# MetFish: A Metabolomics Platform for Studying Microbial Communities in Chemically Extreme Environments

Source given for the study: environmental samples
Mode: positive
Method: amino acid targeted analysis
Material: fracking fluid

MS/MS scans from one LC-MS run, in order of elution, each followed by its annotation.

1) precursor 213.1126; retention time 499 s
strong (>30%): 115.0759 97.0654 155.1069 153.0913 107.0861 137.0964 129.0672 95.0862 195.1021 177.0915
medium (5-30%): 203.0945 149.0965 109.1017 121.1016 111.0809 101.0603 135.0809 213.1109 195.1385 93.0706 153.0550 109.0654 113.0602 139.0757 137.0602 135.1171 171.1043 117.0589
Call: Ion formula C11H17O4+; adduct and structure open.
Fragment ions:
  213.1109 precursor
  195.1021 C11H15O3+ (H2O lost)
  177.0915 C11H13O2+ (2 H2O lost)
  155.1069 C9H15O2+ (C2H2O2 lost)
  153.0913 C9H13O2+ (C2H4O2 lost)
  153.0550 C8H9O3+ (C3H8O lost)
  149.0965 C10H13O+ (CH2O2 + H2O lost)
  139.0757 C8H11O2+ (C3H6O2 lost)
  137.0964 C9H13O+ (C2H4O3 lost)
  137.0602 C8H9O2+ (C3H8O2 lost)
  135.1171 C10H15+ (CH2O4 lost)
  135.0809 C9H11O+ (C2H6O3 lost)
  121.1016 C9H13+ (C2H4O4 lost)
  115.0759 C6H11O2+ (C5H6O2 lost)
  113.0602 C6H9O2+
  111.0809 C7H11O+
  109.1017 C8H13+
  109.0654 C7H9O+
  107.0861 C8H11+
  101.0603 C5H9O2+
  97.0654 C6H9O+
  95.0862 C7H11+
  93.0706 C7H9+

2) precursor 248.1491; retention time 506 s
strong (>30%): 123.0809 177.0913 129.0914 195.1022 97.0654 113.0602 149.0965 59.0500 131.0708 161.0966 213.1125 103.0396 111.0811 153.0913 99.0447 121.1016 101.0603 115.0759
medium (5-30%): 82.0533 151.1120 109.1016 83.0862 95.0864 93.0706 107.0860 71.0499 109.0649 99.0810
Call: Likely formula C11H18O5 ([M+NH4]+, ion C11H22NO5+).
Fragment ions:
  213.1125 C11H17O4+ (H2O + NH3 lost)
  195.1022 C11H15O3+ (2 H2O + NH3 lost)
  177.0913 C11H13O2+ (H9NO3 lost)
  153.0913 C9H13O2+ (C2H9NO3 lost)
  151.1120 C10H15O+ (CH7NO4 lost)
  149.0965 C10H13O+ (CH9NO4 lost)
  131.0708 C6H11O3+
  129.0914 C7H13O2+
  123.0809 C8H11O+
  121.1016 C9H13+
  115.0759 C6H11O2+
  113.0602 C6H9O2+
  111.0811 C7H11O+
  109.1016 C8H13+
  109.0649 C7H9O+
  107.0860 C8H11+
  103.0396 C4H7O3+
  101.0603 C5H9O2+
  99.0810 C6H11O+
  99.0447 C5H7O2+
  97.0654 C6H9O+
  95.0864 C7H11+
  93.0706 C7H9+
  83.0862 C6H11+
  71.0499 C4H7O+
  59.0500 C3H7O+

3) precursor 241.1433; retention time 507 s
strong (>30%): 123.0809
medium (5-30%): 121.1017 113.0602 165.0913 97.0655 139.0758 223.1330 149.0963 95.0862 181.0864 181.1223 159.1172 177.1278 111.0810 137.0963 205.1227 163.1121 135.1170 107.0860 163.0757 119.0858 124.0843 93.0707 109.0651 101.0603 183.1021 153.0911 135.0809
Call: Likely formula C13H20O4 ([M+H]+, ion C13H21O4+).
Fragment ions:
  223.1330 C13H19O3+ (H2O lost)
  205.1227 C13H17O2+ (2 H2O lost)
  183.1021 C10H15O3+ (C3H6O lost)
  181.1223 C11H17O2+ (C2H4O2 lost)
  181.0864 C10H13O3+ (C3H8O lost)
  177.1278 C12H17O+ (CH2O2 + H2O lost)
  165.0913 C10H13O2+ (C3H8O2 lost)
  163.1121 C11H15O+ (C2H6O3 lost)
  163.0757 C10H11O2+ (C3H10O2 lost)
  159.1172 C12H15+ (CH6O4 lost)
  153.0911 C9H13O2+ (C4H8O2 lost)
  149.0963 C10H13O+ (C3H8O3 lost)
  139.0758 C8H11O2+
  137.0963 C9H13O+
  135.1170 C10H15+
  135.0809 C9H11O+
  123.0809 C8H11O+
  121.1017 C9H13+
  119.0858 C9H11+
  113.0602 C6H9O2+
  111.0810 C7H11O+
  109.0651 C7H9O+
  107.0860 C8H11+
  101.0603 C5H9O2+
  97.0655 C6H9O+
  95.0862 C7H11+
  93.0707 C7H9+

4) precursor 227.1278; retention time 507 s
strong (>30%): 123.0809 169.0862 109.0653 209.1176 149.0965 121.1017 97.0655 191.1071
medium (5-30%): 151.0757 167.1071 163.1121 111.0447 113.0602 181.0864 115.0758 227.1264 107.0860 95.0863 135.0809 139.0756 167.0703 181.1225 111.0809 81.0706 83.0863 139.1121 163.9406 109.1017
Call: Ion formula C12H19O4+; adduct and structure open.
Fragment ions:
  227.1264 precursor
  209.1176 C12H17O3+ (H2O lost)
  191.1071 C12H15O2+ (2 H2O lost)
  181.1225 C11H17O2+ (CH2O2 lost)
  181.0864 C10H13O3+ (C2H6O lost)
  169.0862 C9H13O3+ (C3H6O lost)
  167.1071 C10H15O2+ (C2H4O2 lost)
  167.0703 C9H11O3+ (C3H8O lost)
  163.1121 C11H15O+ (CH2O2 + H2O lost)
  151.0757 C9H11O2+ (C3H8O2 lost)
  149.0965 C10H13O+ (C2H6O3 lost)
  139.1121 C9H15O+ (C3H4O3 lost)
  139.0756 C8H11O2+ (C4H8O2 lost)
  135.0809 C9H11O+ (C3H8O3 lost)
  123.0809 C8H11O+
  121.1017 C9H13+
  115.0758 C6H11O2+
  113.0602 C6H9O2+
  111.0809 C7H11O+
  111.0447 C6H7O2+
  109.1017 C8H13+
  109.0653 C7H9O+
  107.0860 C8H11+
  97.0655 C6H9O+
  95.0863 C7H11+
  83.0863 C6H11+
  81.0706 C6H9+

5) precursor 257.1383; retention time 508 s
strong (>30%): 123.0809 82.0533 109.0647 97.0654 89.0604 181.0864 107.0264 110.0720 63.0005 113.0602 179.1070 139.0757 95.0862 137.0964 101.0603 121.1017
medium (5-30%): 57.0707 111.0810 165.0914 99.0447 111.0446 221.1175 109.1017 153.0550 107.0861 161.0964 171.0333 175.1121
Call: Ion formula C13H21O5+; adduct and structure open. This ion alone may not settle the call.
Fragment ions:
  221.1175 C13H17O3+ (2 H2O lost)
  181.0864 C10H13O3+ (C3H8O2 lost)
  179.1070 C11H15O2+ (C2H6O3 lost)
  175.1121 C12H15O+ (CH6O4 lost)
  165.0914 C10H13O2+ (C3H8O3 lost)
  161.0964 C11H13O+ (C2H8O4 lost)
  153.0550 C8H9O3+
  139.0757 C8H11O2+
  137.0964 C9H13O+
  123.0809 C8H11O+
  121.1017 C9H13+
  113.0602 C6H9O2+
  111.0810 C7H11O+
  111.0446 C6H7O2+
  109.1017 C8H13+
  109.0647 C7H9O+
  107.0861 C8H11+
  101.0603 C5H9O2+
  99.0447 C5H7O2+
  97.0654 C6H9O+
  95.0862 C7H11+
  89.0604 C4H9O2+
  57.0707 C4H9+

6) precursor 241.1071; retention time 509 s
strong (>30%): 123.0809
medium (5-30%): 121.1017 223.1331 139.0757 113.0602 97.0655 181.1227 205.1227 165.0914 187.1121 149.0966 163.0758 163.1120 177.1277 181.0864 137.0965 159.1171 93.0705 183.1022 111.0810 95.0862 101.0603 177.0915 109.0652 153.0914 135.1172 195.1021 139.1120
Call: Likely formula C12H16O5 ([M+H]+, ion C12H17O5+).
Fragment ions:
  195.1021 C11H15O3+ (CH2O2 lost)
  183.1022 C10H15O3+ (C2H2O2 lost)
  181.0864 C10H13O3+ (C2H4O2 lost)
  177.0915 C11H13O2+ (CH2O2 + H2O lost)
  165.0914 C10H13O2+ (C2H4O3 lost)
  163.1120 C11H15O+ (CH2O4 lost)
  163.0758 C10H11O2+ (C2H6O3 lost)
  153.0914 C9H13O2+ (C3H4O3 lost)
  149.0966 C10H13O+ (C2H4O4 lost)
  139.1120 C9H15O+
  139.0757 C8H11O2+
  137.0965 C9H13O+
  135.1172 C10H15+
  123.0809 C8H11O+
  121.1017 C9H13+
  113.0602 C6H9O2+
  111.0810 C7H11O+
  109.0652 C7H9O+
  101.0603 C5H9O2+
  97.0655 C6H9O+
  95.0862 C7H11+
  93.0705 C7H9+

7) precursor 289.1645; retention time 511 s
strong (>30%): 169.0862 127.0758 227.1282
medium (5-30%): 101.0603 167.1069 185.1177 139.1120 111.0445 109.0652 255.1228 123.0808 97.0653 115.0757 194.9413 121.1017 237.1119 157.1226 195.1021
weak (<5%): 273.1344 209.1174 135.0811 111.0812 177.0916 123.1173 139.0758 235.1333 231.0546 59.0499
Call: Ion formula C14H25O6+; adduct and structure open.
Fragment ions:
  273.1344 C13H21O6+ (CH4 lost)
  227.1282 C12H19O4+ (C2H6O2 lost)
  209.1174 C12H17O3+ (C2H8O3 lost)
  195.1021 C11H15O3+ (C3H10O3 lost)
  185.1177 C10H17O3+
  169.0862 C9H13O3+
  167.1069 C10H15O2+
  157.1226 C9H17O2+
  139.1120 C9H15O+
  135.0811 C9H11O+
  127.0758 C7H11O2+
  123.0808 C8H11O+
  121.1017 C9H13+
  115.0757 C6H11O2+
  111.0812 C7H11O+
  111.0445 C6H7O2+
  109.0652 C7H9O+
  101.0603 C5H9O2+
  97.0653 C6H9O+

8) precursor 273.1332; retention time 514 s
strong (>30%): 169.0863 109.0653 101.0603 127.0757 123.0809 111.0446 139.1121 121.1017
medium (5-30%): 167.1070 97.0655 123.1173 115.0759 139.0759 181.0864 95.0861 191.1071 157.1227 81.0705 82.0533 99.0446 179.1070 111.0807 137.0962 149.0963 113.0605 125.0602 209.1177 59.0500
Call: Likely formula C13H20O6 ([M+H]+, ion C13H21O6+).
Fragment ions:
  209.1177 C12H17O3+ (CH2O2 + H2O lost)
  191.1071 C12H15O2+ (CH6O4 lost)
  181.0864 C10H13O3+ (C3H8O3 lost)
  179.1070 C11H15O2+ (C2H6O4 lost)
  169.0863 C9H13O3+
  167.1070 C10H15O2+
  157.1227 C9H17O2+
  149.0963 C10H13O+
  139.1121 C9H15O+
  139.0759 C8H11O2+
  137.0962 C9H13O+
  127.0757 C7H11O2+
  125.0602 C7H9O2+
  123.1173 C9H15+
  123.0809 C8H11O+
  121.1017 C9H13+
  115.0759 C6H11O2+
  113.0605 C6H9O2+
  111.0807 C7H11O+
  111.0446 C6H7O2+
  109.0653 C7H9O+
  101.0603 C5H9O2+
  99.0446 C5H7O2+
  97.0655 C6H9O+
  95.0861 C7H11+
  81.0705 C6H9+
  59.0500 C3H7O+

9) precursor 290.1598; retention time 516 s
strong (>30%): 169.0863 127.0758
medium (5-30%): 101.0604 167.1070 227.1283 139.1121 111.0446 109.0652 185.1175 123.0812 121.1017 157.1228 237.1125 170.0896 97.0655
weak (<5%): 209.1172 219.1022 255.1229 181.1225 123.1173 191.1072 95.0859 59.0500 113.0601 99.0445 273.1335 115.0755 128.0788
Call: Ion formula C13H24NO6+; adduct and structure open.
Fragment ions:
  237.1125 C13H17O4+ (2 H2O + NH3 lost)
  227.1283 C12H19O4+ (CH5NO2 lost)
  219.1022 C13H15O3+ (H9NO3 lost)
  185.1175 C10H17O3+
  181.1225 C11H17O2+
  169.0863 C9H13O3+
  167.1070 C10H15O2+
  157.1228 C9H17O2+
  139.1121 C9H15O+
  127.0758 C7H11O2+
  123.0812 C8H11O+
  121.1017 C9H13+
  111.0446 C6H7O2+
  109.0652 C7H9O+
  101.0604 C5H9O2+
  97.0655 C6H9O+

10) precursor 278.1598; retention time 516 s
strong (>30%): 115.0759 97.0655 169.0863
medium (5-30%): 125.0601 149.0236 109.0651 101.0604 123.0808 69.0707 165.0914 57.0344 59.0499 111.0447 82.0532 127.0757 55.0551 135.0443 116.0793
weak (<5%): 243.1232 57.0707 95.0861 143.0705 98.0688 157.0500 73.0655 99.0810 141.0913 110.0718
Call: Likely formula C12H20O6 ([M+NH4]+, ion C12H24NO6+).
Fragment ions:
  243.1232 C12H19O5+ (H2O + NH3 lost)
  169.0863 C9H13O3+
  165.0914 C10H13O2+
  149.0236 C8H5O3+
  135.0443 C8H7O2+
  127.0757 C7H11O2+
  125.0601 C7H9O2+
  123.0808 C8H11O+
  115.0759 C6H11O2+
  111.0447 C6H7O2+
  109.0651 C7H9O+
  101.0604 C5H9O2+
  97.0655 C6H9O+
  69.0707 C5H9+
  59.0499 C3H7O+
  57.0344 C3H5O+
  55.0551 C4H7+

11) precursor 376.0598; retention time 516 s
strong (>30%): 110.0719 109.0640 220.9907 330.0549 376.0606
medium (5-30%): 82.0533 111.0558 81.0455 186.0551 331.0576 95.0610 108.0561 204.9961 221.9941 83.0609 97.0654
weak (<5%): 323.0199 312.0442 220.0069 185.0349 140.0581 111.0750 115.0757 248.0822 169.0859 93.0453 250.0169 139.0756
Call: Ion C16H14N3O6S+; neutral C16H13N3O6S, RDBE 12; structure open.
Fragment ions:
  376.0606 precursor
  330.0549 C15H12N3O4S+ (CH2O2 lost)
  111.0558 C5H7N2O+
  110.0719 C5H8N3+
  109.0640 C5H7N3+•
  108.0561 C5H6N3+
  97.0654 C6H9O+
  95.0610 C5H7N2+
  83.0609 C4H7N2+
  81.0455 C4H5N2+

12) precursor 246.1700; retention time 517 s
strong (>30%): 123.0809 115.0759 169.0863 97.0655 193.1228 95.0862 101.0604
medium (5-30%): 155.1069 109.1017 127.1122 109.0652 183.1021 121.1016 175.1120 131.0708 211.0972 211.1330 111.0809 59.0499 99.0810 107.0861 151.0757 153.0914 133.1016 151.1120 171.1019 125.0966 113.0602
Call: Ion formula C12H24NO4+; adduct and structure open.
Fragment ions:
  211.1330 C12H19O3+ (H2O + NH3 lost)
  193.1228 C12H17O2+ (2 H2O + NH3 lost)
  183.1021 C10H15O3+ (C2H9NO lost)
  175.1120 C12H15O+ (H9NO3 lost)
  169.0863 C9H13O3+ (C3H11NO lost)
  155.1069 C9H15O2+ (C3H9NO2 lost)
  153.0914 C9H13O2+ (C3H11NO2 lost)
  151.1120 C10H15O+ (C2H9NO3 lost)
  151.0757 C9H11O2+ (C3H13NO2 lost)
  133.1016 C10H13+
  131.0708 C6H11O3+
  127.1122 C8H15O+
  125.0966 C8H13O+
  123.0809 C8H11O+
  121.1016 C9H13+
  115.0759 C6H11O2+
  113.0602 C6H9O2+
  111.0809 C7H11O+
  109.1017 C8H13+
  109.0652 C7H9O+
  107.0861 C8H11+
  101.0604 C5H9O2+
  99.0810 C6H11O+
  97.0655 C6H9O+
  95.0862 C7H11+
  59.0499 C3H7O+

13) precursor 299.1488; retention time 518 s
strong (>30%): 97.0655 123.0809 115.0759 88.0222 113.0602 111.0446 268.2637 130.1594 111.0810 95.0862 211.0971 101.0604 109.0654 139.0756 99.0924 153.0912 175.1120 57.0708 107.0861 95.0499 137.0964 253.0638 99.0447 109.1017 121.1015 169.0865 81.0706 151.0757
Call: Likely formula C15H22O6 ([M+H]+, ion C15H23O6+).
Fragment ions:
  211.0971 C11H15O4+ (C4H8O2 lost)
  175.1120 C12H15O+
  169.0865 C9H13O3+
  153.0912 C9H13O2+
  151.0757 C9H11O2+
  139.0756 C8H11O2+
  137.0964 C9H13O+
  123.0809 C8H11O+
  121.1015 C9H13+
  115.0759 C6H11O2+
  113.0602 C6H9O2+
  111.0810 C7H11O+
  111.0446 C6H7O2+
  109.1017 C8H13+
  109.0654 C7H9O+
  107.0861 C8H11+
  101.0604 C5H9O2+
  99.0447 C5H7O2+
  97.0655 C6H9O+
  95.0862 C7H11+
  95.0499 C6H7O+
  81.0706 C6H9+
  57.0708 C4H9+

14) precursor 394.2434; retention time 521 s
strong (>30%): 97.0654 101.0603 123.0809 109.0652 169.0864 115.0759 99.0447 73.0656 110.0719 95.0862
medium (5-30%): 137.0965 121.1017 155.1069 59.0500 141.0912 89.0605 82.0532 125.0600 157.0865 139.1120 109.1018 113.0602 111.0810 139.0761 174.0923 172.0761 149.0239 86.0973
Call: Likely formula C18H32O8 ([M+NH4]+, ion C18H36NO8+).
Fragment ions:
  172.0761 C11H10NO+
  169.0864 C9H13O3+
  157.0865 C8H13O3+
  155.1069 C9H15O2+
  149.0239 C8H5O3+
  141.0912 C8H13O2+
  139.1120 C9H15O+
  139.0761 C8H11O2+
  137.0965 C9H13O+
  125.0600 C7H9O2+
  123.0809 C8H11O+
  121.1017 C9H13+
  115.0759 C6H11O2+
  113.0602 C6H9O2+
  111.0810 C7H11O+
  109.1018 C8H13+
  109.0652 C7H9O+
  101.0603 C5H9O2+
  99.0447 C5H7O2+
  97.0654 C6H9O+
  95.0862 C7H11+
  89.0605 C4H9O2+
  73.0656 C4H9O+
  59.0500 C3H7O+

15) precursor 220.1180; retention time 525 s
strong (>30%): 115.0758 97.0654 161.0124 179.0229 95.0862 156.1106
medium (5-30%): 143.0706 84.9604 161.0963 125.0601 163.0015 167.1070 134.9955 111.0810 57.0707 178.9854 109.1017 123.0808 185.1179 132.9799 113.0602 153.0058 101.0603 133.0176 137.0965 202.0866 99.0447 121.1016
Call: Ion formula C9H18NO5+; adduct and structure open.
Candidates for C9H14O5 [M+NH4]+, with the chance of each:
  0.10 CC(=O)OC1OC(=O)C(C)(CO)C1C
  0.04 CC(=O)OC1CC(C)(C)C2OOOC12
  0.86 not listed
Fragment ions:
  143.0706 C7H11O3+ (C2H7NO2 lost)
  125.0601 C7H9O2+ (C2H9NO3 lost)
  123.0808 C8H11O+ (CH7NO4 lost)
  115.0758 C6H11O2+
  113.0602 C6H9O2+
  111.0810 C7H11O+
  109.1017 C8H13+
  101.0603 C5H9O2+
  99.0447 C5H7O2+
  97.0654 C6H9O+
  95.0862 C7H11+
  57.0707 C4H9+

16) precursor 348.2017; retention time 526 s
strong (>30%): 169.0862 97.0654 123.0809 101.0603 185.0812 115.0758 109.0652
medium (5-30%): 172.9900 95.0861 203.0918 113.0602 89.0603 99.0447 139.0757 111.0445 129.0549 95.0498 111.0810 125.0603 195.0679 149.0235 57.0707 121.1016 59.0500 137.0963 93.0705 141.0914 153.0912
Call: Likely formula C16H26O7 ([M+NH4]+, ion C16H30NO7+).
Fragment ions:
  203.0918 C9H15O5+
  185.0812 C9H13O4+
  169.0862 C9H13O3+
  153.0912 C9H13O2+
  149.0235 C8H5O3+
  141.0914 C8H13O2+
  139.0757 C8H11O2+
  137.0963 C9H13O+
  129.0549 C6H9O3+
  125.0603 C7H9O2+
  123.0809 C8H11O+
  121.1016 C9H13+
  115.0758 C6H11O2+
  113.0602 C6H9O2+
  111.0810 C7H11O+
  111.0445 C6H7O2+
  109.0652 C7H9O+
  101.0603 C5H9O2+
  99.0447 C5H7O2+
  97.0654 C6H9O+
  95.0861 C7H11+
  95.0498 C6H7O+
  93.0705 C7H9+
  89.0603 C4H9O2+
  59.0500 C3H7O+
  57.0707 C4H9+

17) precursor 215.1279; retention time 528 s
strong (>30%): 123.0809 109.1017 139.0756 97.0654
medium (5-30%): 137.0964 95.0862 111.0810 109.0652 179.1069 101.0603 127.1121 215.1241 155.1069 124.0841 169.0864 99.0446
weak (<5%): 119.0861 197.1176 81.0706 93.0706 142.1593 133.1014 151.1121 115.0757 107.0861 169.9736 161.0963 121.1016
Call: Ion formula C11H19O4+; adduct and structure open.
Fragment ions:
  197.1176 C11H17O3+ (H2O lost)
  179.1069 C11H15O2+ (2 H2O lost)
  169.0864 C9H13O3+ (C2H6O lost)
  155.1069 C9H15O2+ (C2H4O2 lost)
  139.0756 C8H11O2+ (C3H8O2 lost)
  137.0964 C9H13O+ (C2H6O3 lost)
  127.1121 C8H15O+ (C3H4O3 lost)
  123.0809 C8H11O+ (C3H8O3 lost)
  119.0861 C9H11+ (C2H8O4 lost)
  111.0810 C7H11O+
  109.1017 C8H13+
  109.0652 C7H9O+
  101.0603 C5H9O2+
  99.0446 C5H7O2+
  97.0654 C6H9O+
  95.0862 C7H11+

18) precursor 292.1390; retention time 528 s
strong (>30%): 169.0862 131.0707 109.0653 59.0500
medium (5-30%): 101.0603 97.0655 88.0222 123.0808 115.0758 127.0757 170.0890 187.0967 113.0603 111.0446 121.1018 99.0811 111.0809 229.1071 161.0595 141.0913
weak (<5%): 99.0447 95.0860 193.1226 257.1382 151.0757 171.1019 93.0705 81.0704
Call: Likely formula C12H18O7 ([M+NH4]+, ion C12H22NO7+).
Fragment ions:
  187.0967 C9H15O4+
  169.0862 C9H13O3+
  141.0913 C8H13O2+
  131.0707 C6H11O3+
  127.0757 C7H11O2+
  123.0808 C8H11O+
  121.1018 C9H13+
  115.0758 C6H11O2+
  113.0603 C6H9O2+
  111.0809 C7H11O+
  111.0446 C6H7O2+
  109.0653 C7H9O+
  101.0603 C5H9O2+
  99.0811 C6H11O+
  99.0447 C5H7O2+
  97.0655 C6H9O+
  95.0860 C7H11+
  59.0500 C3H7O+

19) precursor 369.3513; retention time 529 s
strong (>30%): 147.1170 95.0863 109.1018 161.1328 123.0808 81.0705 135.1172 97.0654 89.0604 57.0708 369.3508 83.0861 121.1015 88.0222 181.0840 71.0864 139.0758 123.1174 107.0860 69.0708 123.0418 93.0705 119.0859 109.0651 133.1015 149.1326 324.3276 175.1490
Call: Ion formula C27H45+; adduct and structure open. Class: Steroids and steroid derivatives.
Fragment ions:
  369.3508 precursor
  175.1490 C13H19+
  161.1328 C12H17+
  149.1326 C11H17+
  147.1170 C11H15+
  135.1172 C10H15+
  133.1015 C10H13+
  123.1174 C9H15+
  121.1015 C9H13+
  119.0859 C9H11+
  109.1018 C8H13+
  107.0860 C8H11+
  95.0863 C7H11+
  93.0705 C7H9+
  83.0861 C6H11+
  81.0705 C6H9+
  71.0864 C5H11+
  69.0708 C5H9+
  57.0708 C4H9+

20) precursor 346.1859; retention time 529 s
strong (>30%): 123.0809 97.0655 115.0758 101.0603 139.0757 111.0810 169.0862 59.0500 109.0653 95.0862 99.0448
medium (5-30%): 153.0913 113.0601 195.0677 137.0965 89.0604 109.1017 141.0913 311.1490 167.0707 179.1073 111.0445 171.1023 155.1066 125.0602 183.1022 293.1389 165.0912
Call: Likely formula C16H24O7 ([M+NH4]+, ion C16H28NO7+).
Fragment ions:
  293.1389 C16H21O5+ (2 H2O + NH3 lost)
  183.1022 C10H15O3+
  179.1073 C11H15O2+
  169.0862 C9H13O3+
  167.0707 C9H11O3+
  165.0912 C10H13O2+
  155.1066 C9H15O2+
  153.0913 C9H13O2+
  141.0913 C8H13O2+
  139.0757 C8H11O2+
  137.0965 C9H13O+
  125.0602 C7H9O2+
  123.0809 C8H11O+
  115.0758 C6H11O2+
  113.0601 C6H9O2+
  111.0810 C7H11O+
  111.0445 C6H7O2+
  109.1017 C8H13+
  109.0653 C7H9O+
  101.0603 C5H9O2+
  99.0448 C5H7O2+
  97.0655 C6H9O+
  95.0862 C7H11+
  89.0604 C4H9O2+
  59.0500 C3H7O+
